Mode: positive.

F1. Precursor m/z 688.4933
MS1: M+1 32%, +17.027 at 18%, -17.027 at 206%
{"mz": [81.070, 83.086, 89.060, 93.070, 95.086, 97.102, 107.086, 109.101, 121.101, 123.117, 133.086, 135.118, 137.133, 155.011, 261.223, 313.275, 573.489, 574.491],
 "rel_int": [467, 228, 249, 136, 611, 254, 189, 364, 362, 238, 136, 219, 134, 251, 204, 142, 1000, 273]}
The ion is C37H71NO8P+. Likely class: Glycerophospholipids. Observed at 6.2 min. CE 30.
Peak assignments: 313.275 = C19H37O3+; 155.011 = C3H8O5P+; 137.133 = C10H17+; 135.118 = C10H15+; 123.117 = C9H15+; 121.101 = C9H13+; 109.101 = C8H13+; 107.086 = C8H11+; 97.102 = C7H13+; 95.086 = C7H11+; 93.070 = C7H9+; 83.086 = C6H11+; 81.070 = C6H9+

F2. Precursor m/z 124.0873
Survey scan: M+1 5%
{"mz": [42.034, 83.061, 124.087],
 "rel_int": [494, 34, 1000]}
Likely formula C6H9N3 ([M+H]+, ion C6H10N3+). Observed at 6.2 min. CE 30.
Peak assignments: 124.087 = C6H10N3+ (precursor); 83.061 = C4H7N2+ (C2H3N lost); 42.034 = C2H4N+ (C4H6N2 lost)
Possible structures for C6H9N3 [M+H]+ (probability): 2,4,6-trimethyl-1,3,5-triazine, Cc1nc(C)nc(C)n1: 0.43; 3,3'-Iminobispropanenitrile, N#CCCNCCC#N: 0.10; 2,5-dimethylpyrimidin-4-amine, Cc1ncc(C)c(N)n1: 0.03; other: 0.44

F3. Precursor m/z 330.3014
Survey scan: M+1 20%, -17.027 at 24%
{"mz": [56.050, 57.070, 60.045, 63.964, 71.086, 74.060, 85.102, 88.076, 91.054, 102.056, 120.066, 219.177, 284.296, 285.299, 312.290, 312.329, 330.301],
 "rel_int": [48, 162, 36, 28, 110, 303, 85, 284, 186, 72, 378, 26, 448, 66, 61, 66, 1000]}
Likely formula C19H39NO3 ([M+H]+, ion C19H40NO3+). Observed at 6.1 min. CE 30.
Peak assignments: 330.301 = C19H40NO3+ (precursor); 312.290 = C19H38NO2+ (H2O lost); 284.296 = C18H38NO+ (CH2O2 lost); 120.066 = C4H10NO3+; 102.056 = C4H8NO2+; 91.054 = C7H7+; 88.076 = C4H10NO+; 85.102 = C6H13+; 74.060 = C3H8NO+; 71.086 = C5H11+; 60.045 = C2H6NO+; 57.070 = C4H9+; 56.050 = C3H6N+

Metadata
MS platform: Thermo Orbitrap Exploris 120
Method: positive ion mode
Group: thermophile
Treatment: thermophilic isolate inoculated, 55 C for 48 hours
Material: sterilized milk culture
Strain: isolate FR1
Run details: chromatography: Reversed phase; ACQUITY UPLC HSS T3 (150 x 2.1mm,1.8um)
Title: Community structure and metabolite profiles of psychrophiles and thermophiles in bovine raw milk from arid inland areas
